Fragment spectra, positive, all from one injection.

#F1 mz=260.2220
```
MZ = 76.0395, i = 5, annotation = C2H6NO2+ (loss of C12H24O)
MZ = 83.0857, i = 6, annotation = C6H11+ (loss of C8H19NO3)
MZ = 88.0394, i = 4, annotation = C3H6NO2+ (loss of C11H24O)
MZ = 95.0855, i = 3
MZ = 97.0648, i = 3
MZ = 97.1012, i = 5, annotation = C7H13+ (loss of C7H17NO3)
MZ = 109.1012, i = 7, annotation = C8H13+ (loss of C6H17NO3)
MZ = 113.0961, i = 4, annotation = C7H13O+ (loss of C7H17NO2)
MZ = 127.1117, i = 5, annotation = C8H15O+ (loss of C6H15NO2)
MZ = 129.0910, i = 8, annotation = C7H13O2+ (loss of C7H17NO)
MZ = 155.1067, i = 23
MZ = 165.1274, i = 3
MZ = 196.2060, i = 20, annotation = C13H26N+ (loss of CH2O2 + H2O)
MZ = 207.1381, i = 4
MZ = 225.1485, i = 3
MZ = 242.2115, i = 100, annotation = C14H28NO2+ (loss of H2O)
MZ = 243.1591, i = 7
MZ = 260.2223, i = 22, annotation = C14H30NO3+ precursor
```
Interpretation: Likely formula C14H29NO3 ([M+H]+, ion C14H30NO3+). Likely class: Carboxylic acids and derivatives. (p = 0.94). Observed at 323 s.
Chance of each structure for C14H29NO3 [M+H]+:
  0.37 2-(2-hydroxydodecylamino)acetic acid, CCCCCCCCCCC(O)CNCC(=O)O
  0.63 something else

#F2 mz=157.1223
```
MZ = 79.0544, i = 8, annotation = C6H7+ (loss of C3H10O2)
MZ = 81.0701, i = 47, annotation = C6H9+ (loss of C3H8O2)
MZ = 83.0493, i = 3
MZ = 93.0700, i = 13, annotation = C7H9+ (loss of C2H8O2)
MZ = 95.0856, i = 100, annotation = C7H11+ (loss of C2H6O2)
MZ = 97.0648, i = 15, annotation = C6H9O+ (loss of C3H8O)
MZ = 97.1012, i = 21, annotation = C7H13+ (loss of C2H4O2)
MZ = 99.0805, i = 11, annotation = C6H11O+ (loss of C3H6O)
MZ = 121.1012, i = 14, annotation = C9H13+ (loss of 2 H2O)
MZ = 139.1118, i = 51, annotation = C9H15O+ (loss of H2O)
```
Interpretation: Likely formula C9H16O2 ([M+H]+, ion C9H17O2+). Likely class: Lactones. (p = 0.98). Observed at 309 s.
Chance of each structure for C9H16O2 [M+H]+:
  0.31 Delta-nonalactone, CCCCC1CCCC(=O)O1
  0.10 -Nonanolactone, CCCCCC1CCC(=O)O1
  0.03 3-Methyl-4-octanolide, CCCCC1OC(=O)CC1C
  0.56 something else

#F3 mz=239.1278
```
MZ = 107.0855, i = 13, annotation = C8H11+ (loss of C5H8O4)
MZ = 111.0805, i = 11
MZ = 119.0856, i = 13, annotation = C9H11+ (loss of C4H8O4)
MZ = 123.0805, i = 11, annotation = C8H11O+ (loss of C5H8O3)
MZ = 133.1012, i = 17
MZ = 137.0599, i = 11
MZ = 139.0755, i = 15, annotation = C8H11O2+ (loss of C5H8O2)
MZ = 153.0912, i = 13, annotation = C9H13O2+ (loss of C4H6O2)
MZ = 161.0962, i = 23, annotation = C11H13O+ (loss of C2H6O3)
MZ = 175.1119, i = 14, annotation = C12H15O+ (loss of CH2O2 + H2O)
MZ = 179.1066, i = 54, annotation = C11H15O2+ (loss of C2H4O2)
MZ = 181.0860, i = 42, annotation = C10H13O3+ (loss of C3H6O)
MZ = 189.0910, i = 11, annotation = C12H13O2+ (loss of CH6O2)
MZ = 193.1225, i = 21, annotation = C12H17O2+ (loss of CH2O2)
MZ = 203.1066, i = 14, annotation = C13H15O2+ (loss of 2 H2O)
MZ = 207.1012, i = 11, annotation = C12H15O3+ (loss of CH4O)
MZ = 221.1174, i = 33, annotation = C13H17O3+ (loss of H2O)
MZ = 239.1276, i = 100, annotation = C13H19O4+ precursor
```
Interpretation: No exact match. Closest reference: artemisinin, CC1CCC2C(C)C(=O)OC3OC4(C)CCC1C32OO4 ([M+H-H2O]+ 265.1434), shifted by -26.0157 (-C2H2). Ion formula C13H19O4+. The link is tentative. Observed at 325 s.

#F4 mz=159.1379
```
MZ = 79.0544, i = 5, annotation = C6H7+ (loss of C3H12O2)
MZ = 81.0700, i = 100, annotation = C6H9+ (loss of C3H10O2)
MZ = 91.0543, i = 7
MZ = 95.0856, i = 14, annotation = C7H11+ (loss of C2H8O2)
MZ = 99.0805, i = 74, annotation = C6H11O+ (loss of C3H8O)
MZ = 101.0961, i = 13, annotation = C6H13O+ (loss of C3H6O)
MZ = 103.0544, i = 4
MZ = 109.0649, i = 9
MZ = 113.0595, i = 3
MZ = 117.0696, i = 6
MZ = 117.0909, i = 24, annotation = C6H13O2+ (loss of C3H6)
MZ = 127.0754, i = 22
MZ = 128.9507, i = 8
MZ = 131.0496, i = 9
MZ = 131.0855, i = 17
MZ = 141.0910, i = 3
MZ = 144.0929, i = 4
MZ = 159.1376, i = 14, annotation = C9H19O2+ precursor
```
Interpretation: Likely formula C9H18O2 ([M+H]+, ion C9H19O2+). (p = 0.93). Observed at 329 s.

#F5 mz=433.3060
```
MZ = 93.0698, i = 6, annotation = C7H9+
MZ = 95.0493, i = 5, annotation = C6H7O+
MZ = 95.0856, i = 7, annotation = C7H11+
MZ = 105.0700, i = 6, annotation = C8H9+
MZ = 107.0855, i = 6, annotation = C8H11+
MZ = 109.0649, i = 7, annotation = C7H9O+
MZ = 119.0859, i = 6, annotation = C9H11+
MZ = 121.1010, i = 4, annotation = C9H13+
MZ = 133.1011, i = 6
MZ = 135.0806, i = 6, annotation = C9H11O+
MZ = 150.1279, i = 4, annotation = C10H16N+
MZ = 170.1175, i = 8, annotation = C9H16NO2+
MZ = 352.1474, i = 5
MZ = 380.1384, i = 5
MZ = 398.1520, i = 6
MZ = 415.1794, i = 5
MZ = 415.2965, i = 22, annotation = C25H39N2O3+ (loss of H2O)
MZ = 433.3060, i = 100, annotation = C25H41N2O4+ precursor
```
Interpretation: Tentative composition C25H41N2O4+. (p = 0.88). Observed at 324 s.

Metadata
Source given for the study: Ocean Environmental Samples
Mass spectrometer: Q Exactive
Method: Q Exactive LC-MS
Data set: 220420 PlumesBlooms EnvMetabOrbi
Accession: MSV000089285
